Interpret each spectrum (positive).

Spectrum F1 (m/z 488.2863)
488.286, 4 <precursor>
453.248, 35 <C24H37O8+ (H2O + NH3 lost)>
393.228, 11 <C22H33O6+ (C2H9NO3 lost)>
319.191, 7
307.191, 9 <C18H27O4+>
275.165, 17
231.139, 25 <C15H19O2+>
223.097, 3
213.128, 4 <C15H17O+>
161.081, 7 <C7H13O4+>
147.044, 29 <C9H7O2+>
129.091, 8 <C7H13O2+>
121.065, 6 <C8H9O+>
117.055, 100 <C5H9O3+>
111.081, 4 <C7H11O+>
87.044, 4
83.086, 6 <C6H11+>
-> Ion C24H42NO9+, likely [M+NH4]+ of C24H38O9; structure open. Elutes at 8.8 min.

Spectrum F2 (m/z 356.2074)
321.170, 100 <C18H25O5+ (H2O + NH3 lost)>
261.149, 64 <C16H21O3+ (C2H9NO3 lost)>
205.123, 4
187.076, 3
177.055, 9 <C10H9O3+>
129.091, 17 <C7H13O2+>
117.055, 43 <C5H9O3+>
111.081, 7 <C7H11O+>
83.086, 9 <C6H11+>
-> Ion C18H30NO6+, likely [M+NH4]+ of C18H26O6; structure open. Elutes at 8.8 min.

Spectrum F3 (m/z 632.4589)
632.457, 4 <precursor>
221.139, 3
203.165, 4
191.128, 5 <C9H19O4+>
177.113, 17 <C8H17O4+>
175.133, 5 <C9H19O3+>
173.154, 4
161.118, 4
159.138, 70 <C9H19O2+>
147.102, 11 <C7H15O3+>
145.123, 5 <C8H17O2+>
133.086, 71
131.107, 15 <C7H15O2+>
131.071, 7 <C6H11O3+>
129.091, 5 <C7H13O2+>
117.091, 11 <C6H13O2+>
115.112, 35 <C7H15O+>
115.076, 3
103.076, 66 <C5H11O2+>
101.060, 9 <C5H9O2+>
89.060, 100 <C4H9O2+>
87.081, 7 <C5H11O+>
87.044, 18 <C4H7O2+>
85.065, 3
-> Ion C30H66NO12+, likely [M+NH4]+ of C30H62O12; structure open. Elutes at 8.8 min.

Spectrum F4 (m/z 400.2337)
365.197, 88 <C20H29O6+ (H2O + NH3 lost)>
305.175, 100 <C18H25O4+ (C2H9NO3 lost)>
299.113, 4
287.165, 3
281.103, 8
275.165, 5 <C17H23O3+>
243.138, 9
231.139, 15
229.123, 12
221.081, 17
161.060, 5 <C10H9O2+>
159.044, 7 <C10H7O2+>
149.096, 4 <C10H13O+>
147.044, 17 <C9H7O2+>
135.044, 4 <C8H7O2+>
133.065, 3
129.091, 24 <C7H13O2+>
121.065, 4 <C8H9O+>
121.029, 4
117.055, 77 <C5H9O3+>
111.081, 12 <C7H11O+>
99.044, 3
83.086, 13 <C6H11+>
-> Ion C20H34NO7+, likely [M+NH4]+ of C20H30O7; structure open. Elutes at 8.8 min.

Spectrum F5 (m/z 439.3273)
439.331, 5 <precursor>
191.128, 6 <C9H19O4+>
173.154, 10 <C10H21O2+>
159.138, 65 <C9H19O2+>
159.117, 3
147.102, 15 <C7H15O3+>
145.122, 6 <C8H17O2+>
133.086, 25
131.107, 9 <C7H15O2+>
131.071, 3
129.091, 3
121.101, 3
119.086, 4
117.091, 8 <C6H13O2+>
115.112, 41 <C7H15O+>
109.101, 3
107.086, 3
103.076, 100 <C5H11O2+>
101.096, 5 <C6H13O+>
101.060, 11 <C5H9O2+>
97.101, 4
95.086, 4
89.060, 75 <C4H9O2+>
87.081, 12 <C5H11O+>
87.044, 9 <C4H7O2+>
85.065, 4
81.070, 4 <C6H9+>
-> Ion C22H47O8+, likely [M+H]+ of C22H46O8; structure open. Elutes at 8.8 min.
Ranked candidates for C22H46O8 [M+H]+: CCCCOCCOCCOCCOCCOCCOCCOCCOCCCC, p=10%; none of these, p=90%

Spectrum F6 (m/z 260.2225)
260.223, 30 <precursor>
229.144, 4
199.169, 61 <C12H23O2+ (C2H7NO lost)>
106.086, 19 <C4H12NO2+>
88.076, 100 <C4H10NO+>
-> Ion C14H30NO3+, likely [M+H]+ of C14H29NO3; structure open. Class: Fatty Acyls. Elutes at 8.9 min.
Ranked candidates for C14H29NO3 [M+H]+: N,N-bis(2-hydroxyethyl)decanamide, CCCCCCCCCC(=O)N(CCO)CCO, p=30%; 2-(2-hydroxyethylamino)ethyl decanoate, CCCCCCCCCC(=O)OCCNCCO, p=9%; none of these, p=61%

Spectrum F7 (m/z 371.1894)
357.174, 62 <C18H29O5S+ (CH2 lost)>
339.163, 10 <C18H27O4S+ (CH4O lost)>
259.206, 9 <C18H27O+>
255.105, 8 <C13H19O3S+>
241.090, 12 <C12H17O3S+>
227.074, 17 <C11H15O3S+>
223.079, 5 <C12H15O2S+>
213.058, 31 <C10H13O3S+>
209.063, 12 <C11H13O2S+>
199.043, 49 <C9H11O3S+>
195.048, 14 <C10H11O2S+>
185.027, 100 <C8H9O3S+>
173.133, 6 <C13H17+>
171.011, 53 <C7H7O3S+>
167.016, 5 <C8H7O2S+>
165.037, 7 <C9H9OS+>
163.058, 4 <C10H11S+>
159.117, 11 <C12H15+>
153.001, 6 <C7H5O2S+>
151.022, 11 <C8H7OS+>
149.042, 7 <C9H9S+>
145.101, 18 <C11H13+>
144.094, 6
135.027, 5 <C8H7S+>
131.086, 16 <C10H11+>
130.078, 4
121.101, 4 <C9H13+>
117.070, 10 <C9H9+>
109.101, 6 <C8H13+>
107.049, 5 <C7H7O+>
105.070, 4 <C8H9+>
104.062, 5
95.086, 8 <C7H11+>
91.054, 6 <C7H7+>
85.101, 12 <C6H13+>
81.070, 7 <C6H9+>
-> Ion C19H31O5S+, likely [M+H]+ of C19H30O5S; structure open. Class: Benzene and substituted derivatives. Elutes at 9.0 min.

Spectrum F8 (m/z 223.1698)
223.169, 34 <precursor>
209.154, 10 <C13H21O2+ (CH2 lost)>
205.159, 3
191.143, 25 <C13H19O+ (CH4O lost)>
177.055, 14
173.133, 3
163.148, 100 <C12H19+ (C2H4O2 lost)>
163.112, 6 <C11H15O+ (C3H8O lost)>
149.133, 3
149.096, 4
149.024, 68
145.101, 4 <C11H13+ (C3H10O2 lost)>
141.091, 4
135.117, 5 <C10H15+ (C4H8O2 lost)>
135.081, 3
121.101, 7 <C9H13+>
109.065, 4
107.086, 12 <C8H11+>
95.086, 7 <C7H11+>
93.070, 7 <C7H9+>
81.070, 19 <C6H9+>
-> The ion is C14H23O2+. Elutes at 9.0 min.

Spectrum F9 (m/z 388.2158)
357.174, 100 <C18H29O5S+ (CH5N lost)>
339.162, 11
324.253, 6
321.147, 7
259.206, 9 <C18H27O+>
255.105, 6 <C13H19O3S+>
241.089, 7 <C12H17O3S+>
240.188, 13 <C18H24+•>
229.123, 5
227.074, 11 <C11H15O3S+>
213.058, 17 <C10H13O3S+>
209.064, 7 <C11H13O2S+>
199.043, 25 <C9H11O3S+>
195.048, 6 <C10H11O2S+>
185.027, 49 <C8H9O3S+>
177.967, 9
173.133, 5 <C13H17+>
172.134, 17 <C9H18NO2+>
171.011, 16 <C7H7O3S+>
159.117, 10 <C12H15+>
153.128, 19 <C10H17O+>
145.101, 10 <C11H13+>
135.117, 5 <C10H15+>
131.086, 10 <C10H11+>
126.022, 8
121.101, 6 <C9H13+>
121.065, 5 <C8H9O+>
119.086, 5 <C9H11+>
117.070, 7 <C9H9+>
109.101, 9 <C8H13+>
107.086, 7 <C8H11+>
95.086, 13 <C7H11+>
93.070, 7 <C7H9+>
89.060, 7
85.101, 5 <C6H13+>
81.070, 11 <C6H9+>
-> Ion C19H34NO5S+, likely [M+NH4]+ of C19H30O5S; structure open. Elutes at 9.0 min.

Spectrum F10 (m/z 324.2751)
307.248, 42 <C16H35O5+ (NH3 lost)>
231.196, 3
207.102, 7
193.107, 14
175.133, 5 <C9H19O3+>
173.154, 88 <C10H21O2+>
159.138, 31 <C9H19O2+>
131.071, 22 <C6H11O3+>
117.091, 39 <C6H13O2+>
117.055, 14 <C5H9O3+>
115.112, 100 <C7H15O+>
103.076, 38 <C5H11O2+>
101.096, 9 <C6H13O+>
97.101, 6 <C7H13+>
87.081, 4
-> Ion C16H38NO5+, likely [M+NH4]+ of C16H34O5; structure open. Class: Organooxygen compounds. Elutes at 9.0 min.
Ranked candidates for C16H34O5 [M+NH4]+: 3-[3-[3-(3-butoxypropoxy)propoxy]propoxy]propan-1-ol, CCCCOCCCOCCCOCCCOCCCO, p=10%; CCCCOCC(C)OCC(C)OCC(C)OCC(C)O, p=9%; none of these, p=81%

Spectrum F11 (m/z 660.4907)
233.176, 5 <C12H25O4+>
219.159, 4 <C11H23O4+>
189.112, 3
177.113, 5 <C8H17O4+>
175.133, 14 <C9H19O3+>
175.097, 7 <C8H15O4+>
161.118, 24 <C8H17O3+>
145.086, 47 <C7H13O3+>
133.086, 15
131.071, 100 <C6H11O3+>
117.091, 40 <C6H13O2+>
117.055, 17 <C5H9O3+>
115.076, 10 <C6H11O2+>
103.076, 64 <C5H11O2+>
101.060, 8 <C5H9O2+>
99.081, 3
89.060, 23 <C4H9O2+>
87.044, 11 <C4H7O2+>
83.086, 3
81.070, 3
-> Ion C32H70NO12+, likely [M+NH4]+ of C32H66O12; structure open. Elutes at 9.0 min.

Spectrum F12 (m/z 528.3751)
511.397, 3
327.202, 5 <C14H31O8+>
283.176, 3
239.149, 4 <C10H23O6+>
233.176, 3
197.154, 12 <C12H21O2+>
195.123, 4
185.154, 5 <C11H21O2+>
177.113, 9 <C8H17O4+>
175.133, 11 <C9H19O3+>
153.128, 13 <C10H17O+>
145.086, 100 <C7H13O3+>
135.117, 11 <C10H15+>
133.086, 36
131.071, 25 <C6H11O3+>
129.091, 4 <C7H13O2+>
117.091, 31 <C6H13O2+>
117.055, 6 <C5H9O3+>
115.076, 7 <C6H11O2+>
111.117, 7 <C8H15+>
109.101, 4
107.086, 4 <C8H11+>
97.101, 11 <C7H13+>
97.065, 4 <C6H9O+>
95.086, 5 <C7H11+>
89.060, 54 <C4H9O2+>
87.044, 15 <C4H7O2+>
83.086, 7 <C6H11+>
81.070, 4
-> Ion C25H54NO10+, likely [M+NH4]+ of C25H50O10; structure open. Elutes at 9.1 min.

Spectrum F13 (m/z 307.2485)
289.217, 13
289.181, 28
275.201, 18
275.165, 14
261.185, 18
247.170, 16
247.133, 19
243.139, 18
233.154, 15
229.159, 15
229.124, 13
215.143, 17
201.128, 16
197.133, 13
187.112, 15
183.117, 13
173.154, 80 <C10H21O2+>
173.133, 15
159.117, 21 <C12H15+>
149.097, 14 <C10H13O+>
147.117, 16 <C11H15+>
145.101, 20 <C11H13+>
133.101, 21
131.086, 16 <C10H11+>
121.101, 19 <C9H13+>
121.065, 14 <C8H9O+>
119.086, 25 <C9H11+>
117.091, 55 <C6H13O2+>
115.112, 100 <C7H15O+>
109.101, 18 <C8H13+>
109.065, 15 <C7H9O+>
107.086, 20 <C8H11+>
105.070, 21 <C8H9+>
95.086, 27 <C7H11+>
93.070, 17 <C7H9+>
81.070, 31 <C6H9+>
-> Ion C16H35O5+, likely [M+H]+ of C16H34O5; structure open. Elutes at 9.1 min.
Ranked candidates for C16H34O5 [M+H]+: CCCCOCC(C)OCC(C)OCC(C)OCC(C)O, p=9%; 2-[2-[2-(2-butoxypropoxy)propoxy]propoxy]propan-1-ol, CCCCOC(C)COC(C)COC(C)COC(C)CO, p=4%; none of these, p=87%

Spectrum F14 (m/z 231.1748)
231.175, 100 <precursor>
213.164, 8 <C16H21+ (H2O lost)>
213.128, 6
203.143, 9 <C14H19O+ (C2H4 lost)>
199.134, 3
199.113, 3
190.135, 3
189.128, 7 <C13H17O+ (C3H6 lost)>
189.091, 4
187.148, 4 <C14H19+ (C2H4O lost)>
185.133, 8 <C14H17+ (C2H6O lost)>
185.096, 3
175.112, 11 <C12H15O+ (C4H8 lost)>
173.133, 4 <C13H17+ (C3H6O lost)>
171.117, 12 <C13H15+ (C3H8O lost)>
161.096, 77 <C11H13O+ (C5H10 lost)>
159.117, 3
157.102, 11 <C12H13+ (C4H10O lost)>
147.117, 10 <C11H15+ (C5H8O lost)>
147.081, 3
145.101, 4 <C11H13+ (C5H10O lost)>
143.086, 4 <C11H11+ (C5H12O lost)>
135.117, 3
133.101, 14
131.086, 3 <C10H11+>
119.086, 5 <C9H11+>
107.086, 3
105.070, 4 <C8H9+>
93.070, 3
-> The ion is C16H23O+. Elutes at 9.1 min.

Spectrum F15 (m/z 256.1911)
256.191, 5 <precursor>
182.191, 15 <C12H24N+ (C2H2O3 lost)>
139.148, 40 <C10H19+>
97.101, 13 <C7H13+>
90.055, 3
83.086, 100 <C6H11+>
81.070, 16 <C6H9+>
-> The ion is C14H26NO3+. Class: Carboxylic acids and derivatives. Elutes at 9.1 min.

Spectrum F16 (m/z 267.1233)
267.124, 20 <precursor>
249.185, 13
249.149, 15
249.113, 49 <C14H17O4+ (H2O lost)>
235.133, 31
225.113, 100 <C12H17O4+ (C2H2O lost)>
223.133, 22 <C13H19O3+ (CO2 lost)>
221.154, 15
217.123, 18
207.138, 23
207.102, 24 <C12H15O3+ (C2H4O2 lost)>
205.123, 16 <C13H17O2+ (CH2O3 lost)>
193.123, 13 <C12H17O2+ (C2H2O3 lost)>
189.164, 10
189.128, 30 <C13H17O+ (CH2O4 lost)>
175.149, 12
175.112, 18 <C12H15O+ (C2H4O4 lost)>
171.117, 12 <C13H15+ (CH4O5 lost)>
161.133, 18 <C12H17+>
161.096, 10 <C11H13O+>
149.096, 10 <C10H13O+>
147.117, 30 <C11H15+>
145.101, 10 <C11H13+>
137.096, 19 <C9H13O+>
133.101, 22
123.081, 10 <C8H11O+>
121.101, 16 <C9H13+>
119.086, 19 <C9H11+>
109.101, 14 <C8H13+>
109.065, 10 <C7H9O+>
107.086, 18 <C8H11+>
105.070, 16 <C8H9+>
98.984, 41
95.086, 16 <C7H11+>
93.070, 12 <C7H9+>
81.070, 16 <C6H9+>
-> The ion is C14H19O5+. Elutes at 9.1 min.

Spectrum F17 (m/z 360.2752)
360.275, 33 <precursor>
342.302, 12
342.265, 46 <C19H36NO4+ (H2O lost)>
328.249, 9 <C18H34NO4+ (CH4O lost)>
307.227, 4 <C19H31O3+ (2 H2O + NH3 lost)>
299.221, 9
202.108, 4 <C9H16NO4+>
174.077, 3
116.071, 27 <C5H10NO2+>
106.087, 100 <C4H12NO2+>
95.086, 3
88.076, 54 <C4H10NO+>
81.070, 3
-> Ion C19H38NO5+, likely [M+H]+ of C19H37NO5; structure open. Elutes at 9.1 min.

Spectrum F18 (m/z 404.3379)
404.340, 7 <precursor>
386.327, 39 <C22H44NO4+ (H2O lost)>
368.317, 32 <C22H42NO3+ (2 H2O lost)>
325.275, 6 <C20H37O3+ (C2H9NO2 lost)>
285.207, 26
259.170, 3
121.101, 4
109.102, 4
107.086, 4
106.087, 100 <C4H12NO2+>
95.086, 6 <C7H11+>
88.076, 54 <C4H10NO+>
81.070, 5 <C6H9+>
-> Ion C22H46NO5+, likely [M+H]+ of C22H45NO5; structure open. Class: Fatty Acyls. Elutes at 9.2 min.
Ranked candidates for C22H45NO5 [M+H]+: CCCCCCCCC(O)C(O)CCCCCCCC(=O)N(CCO)CCO (in silico), p=15%; none of these, p=85%

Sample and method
Source given for the study: environmental samples
Acquired on: Q Exactive
Material: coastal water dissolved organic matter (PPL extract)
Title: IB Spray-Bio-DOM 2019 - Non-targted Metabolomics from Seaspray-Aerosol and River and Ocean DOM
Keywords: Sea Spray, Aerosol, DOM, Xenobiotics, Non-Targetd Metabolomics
